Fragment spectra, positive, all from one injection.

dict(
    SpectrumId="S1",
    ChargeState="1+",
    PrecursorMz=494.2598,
    msms=[(83.049,999,"C5H7O+"),(87.044,259,"C4H7O2+"),(101.060,509,"C5H9O2+"),(105.055,62,"C4H9O3+"),(155.070,225,"C8H11O3+"),(169.086,336,"C9H13O3+"),(173.081,87,"C8H13O4+"),(183.102,54,"C10H15O3+"),(187.097,173,"C9H15O4+"),(205.107,71,"C9H17O5+"),(255.122,41,"C13H19O5+"),(273.133,88,"C13H21O6+"),(287.149,44,"C14H23O6+")]
)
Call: C22H40NO11+; most likely C22H36O11 as [M+NH4]+. No structure assigned. Likely class: Carboxylic acids and derivatives. tR 8.4 min.

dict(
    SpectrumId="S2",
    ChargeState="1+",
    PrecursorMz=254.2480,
    msms=[(196.206,129,"C13H26N+"),(222.222,999,"C15H28N+"),(254.248,895,"C16H32NO+ (precursor)")]
)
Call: Composition C16H32NO+; not identified further. tR 8.5 min.

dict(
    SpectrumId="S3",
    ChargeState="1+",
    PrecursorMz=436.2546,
    msms=[(83.049,999,"C5H7O+"),(101.060,825,"C5H9O2+"),(119.070,58,"C5H11O3+"),(183.102,223,"C10H15O3+"),(201.112,186,"C10H17O4+"),(219.123,73,"C10H19O5+"),(301.165,42,"C15H25O6+")]
)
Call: C20H38NO9+; most likely C20H34O9 as [M+NH4]+. No structure assigned. tR 8.9 min.

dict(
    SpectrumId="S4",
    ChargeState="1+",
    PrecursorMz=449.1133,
    msms=[(81.070,112),(95.086,141),(105.070,92),(107.086,130),(109.065,87),(109.101,118),(119.086,117),(121.101,97),(123.081,125),(133.101,116),(135.080,96),(149.096,89),(260.071,120,"C17H10NO2+"),(288.066,349,"C18H10NO3+"),(375.113,113,"C25H15N2O2+"),(403.108,170,"C26H15N2O3+"),(405.124,196,"C26H17N2O3+"),(431.103,999,"C27H15N2O4+")]
)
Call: C27H17N2O5+; most likely C27H16N2O5 as [M+H]+. No structure assigned. tR 8.7 min.

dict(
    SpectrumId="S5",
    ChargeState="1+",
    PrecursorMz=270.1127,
    msms=[(91.054,44,"C7H7+"),(103.054,38,"C8H7+"),(110.024,38,"C5H4NO2+"),(118.065,48,"C8H8N+"),(122.024,47,"C6H4NO2+"),(128.034,32,"C5H6NO3+"),(131.049,41,"C9H7O+"),(169.065,44,"C12H9O+"),(179.085,52,"C14H11+"),(196.112,49,"C14H14N+"),(206.096,25,"C15H12N+"),(207.080,52,"C15H11O+"),(211.059,40),(224.107,148,"C15H14NO+"),(234.091,56,"C16H12NO+"),(235.075,34,"C16H11O2+"),(252.102,226,"C16H14NO2+"),(270.112,999,"C16H16NO3+ (precursor)")]
)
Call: C16H16NO3+; most likely C16H15NO3 as [M+H]+. No structure assigned. tR 8.4 min.

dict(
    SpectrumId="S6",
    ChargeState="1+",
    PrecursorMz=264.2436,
    msms=[(128.118,291,"C6H14N3+"),(196.181,379,"C11H22N3+"),(264.243,999,"C16H30N3+ (precursor)")]
)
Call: Composition C16H30N3+; not identified further. tR 8.7 min.

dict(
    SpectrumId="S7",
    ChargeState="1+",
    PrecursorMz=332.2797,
    msms=[(81.070,326,"C6H9+"),(84.045,177,"C4H6NO+"),(93.070,158,"C7H9+"),(95.086,361,"C7H11+"),(97.101,167,"C7H13+"),(99.080,191,"C6H11O+"),(107.086,184,"C8H11+"),(109.101,233,"C8H13+"),(110.060,236,"C6H8NO+"),(114.055,293,"C5H8NO2+"),(132.065,169,"C5H10NO3+"),(230.137,216),(261.221,155,"C18H29O+"),(278.248,350,"C18H32NO+"),(279.232,511,"C18H31O2+"),(296.258,999,"C18H34NO2+"),(314.269,579,"C18H36NO3+"),(332.281,899,"C18H38NO4+ (precursor)")]
)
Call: C18H38NO4+; most likely C18H37NO4 as [M+H]+. No structure assigned. tR 8.7 min.

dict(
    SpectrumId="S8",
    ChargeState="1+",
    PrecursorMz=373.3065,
    msms=[(81.070,75,"C6H9+"),(93.070,69,"C7H9+"),(95.049,74,"C6H7O+"),(95.086,96,"C7H11+"),(105.070,73,"C8H9+"),(107.086,100,"C8H11+"),(109.065,68,"C7H9O+"),(109.101,81,"C8H13+"),(115.087,999,"C5H11N2O+"),(116.071,80,"C5H10NO2+"),(119.086,83,"C9H11+"),(121.101,68),(133.102,68,"C10H13+"),(270.243,214,"C16H32NO2+"),(337.285,100,"C20H37N2O2+"),(355.190,92),(355.296,152,"C20H39N2O3+"),(373.305,86,"C20H41N2O4+ (precursor)")]
)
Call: C20H41N2O4+; most likely C20H40N2O4 as [M+H]+. No structure assigned. tR 8.9 min.
Ranked candidates for C20H40N2O4 [M+H]+: CCCCCCCCCCCCC(O)CC(=O)NC(CCCN)C(=O)O (in silico): 0.14 | something else: 0.86

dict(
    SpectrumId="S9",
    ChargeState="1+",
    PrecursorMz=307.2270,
    msms=[(81.070,81,"C6H9+"),(93.070,80,"C7H9+"),(95.085,85,"C7H11+"),(105.070,77,"C8H9+"),(107.086,126,"C8H11+"),(109.065,140,"C7H9O+"),(109.101,74,"C8H13+"),(119.086,76,"C9H11+"),(121.065,64,"C8H9O+"),(133.101,63,"C10H13+"),(135.080,71,"C9H11O+"),(147.117,68,"C11H15+"),(163.112,87,"C11H15O+"),(165.127,110,"C11H17O+"),(251.164,62,"C15H23O3+"),(261.221,181,"C18H29O+"),(289.216,999,"C19H29O2+"),(307.227,250,"C19H31O3+ (precursor)")]
)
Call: Composition C19H31O3+; not identified further. tR 8.9 min.

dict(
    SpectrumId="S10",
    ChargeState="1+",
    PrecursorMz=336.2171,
    msms=[(85.065,77,"C5H9O+"),(91.054,286,"C7H7+"),(100.039,236,"C4H6NO2+"),(101.023,65,"C4H5O3+"),(105.070,232,"C8H9+"),(109.101,70,"C8H13+"),(117.070,262,"C9H9+"),(118.050,88,"C4H8NO3+"),(119.085,65,"C9H11+"),(120.081,188,"C8H10N+"),(131.085,204,"C10H11+"),(145.101,87,"C11H13+"),(218.190,999,"C15H24N+"),(300.197,85),(301.181,94,"C19H25O3+"),(318.207,397,"C19H28NO3+"),(319.192,88),(336.220,184,"C19H30NO4+ (precursor)")]
)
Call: Composition C19H30NO4+; not identified further. tR 8.6 min.

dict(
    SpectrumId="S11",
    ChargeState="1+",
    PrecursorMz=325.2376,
    msms=[(81.070,154,"C6H9+"),(93.070,93,"C7H9+"),(95.086,141,"C7H11+"),(99.080,101,"C6H11O+"),(105.070,81,"C8H9+"),(107.086,133,"C8H11+"),(109.065,156,"C7H9O+"),(109.101,94,"C8H13+"),(119.086,106,"C9H11+"),(121.101,97),(133.101,73,"C10H13+"),(147.117,77,"C11H15+"),(163.112,84,"C11H15O+"),(165.127,287,"C11H17O+"),(251.164,96,"C15H23O3+"),(261.221,222,"C18H29O+"),(289.216,999,"C19H29O2+"),(307.227,915,"C19H31O3+")]
)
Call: C19H33O4+; most likely C19H32O4 as [M+H]+. No structure assigned. tR 8.9 min.

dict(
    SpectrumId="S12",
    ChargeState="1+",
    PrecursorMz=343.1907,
    msms=[(81.070,409,"C6H9+"),(93.070,602,"C7H9+"),(95.085,440,"C7H11+"),(105.070,512,"C8H9+"),(107.086,505,"C8H11+"),(109.065,444,"C7H9O+"),(109.101,383,"C8H13+"),(119.085,439,"C9H11+"),(121.065,465,"C8H9O+"),(121.101,376),(131.086,355,"C10H11+"),(133.101,393,"C10H13+"),(135.080,379,"C9H11O+"),(145.101,823,"C11H13+"),(157.101,347,"C12H13+"),(205.123,354,"C13H17O2+"),(325.180,396,"C21H25O3+"),(343.190,999,"C21H27O4+ (precursor)")]
)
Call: Composition C21H27O4+; not identified further. tR 9.0 min.

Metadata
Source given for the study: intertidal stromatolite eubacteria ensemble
Instrument: Q Exactive
Study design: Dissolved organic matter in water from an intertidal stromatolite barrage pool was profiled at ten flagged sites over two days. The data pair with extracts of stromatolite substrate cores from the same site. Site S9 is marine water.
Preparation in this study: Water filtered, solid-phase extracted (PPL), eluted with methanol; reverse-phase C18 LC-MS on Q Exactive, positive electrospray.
Run details: extract: methanol (100%); setting: stromatolite barrage pool; material: pool water (dissolved organic matter); method: C18 reverse phase, positive ESI, Q Exactive; site: S10
Data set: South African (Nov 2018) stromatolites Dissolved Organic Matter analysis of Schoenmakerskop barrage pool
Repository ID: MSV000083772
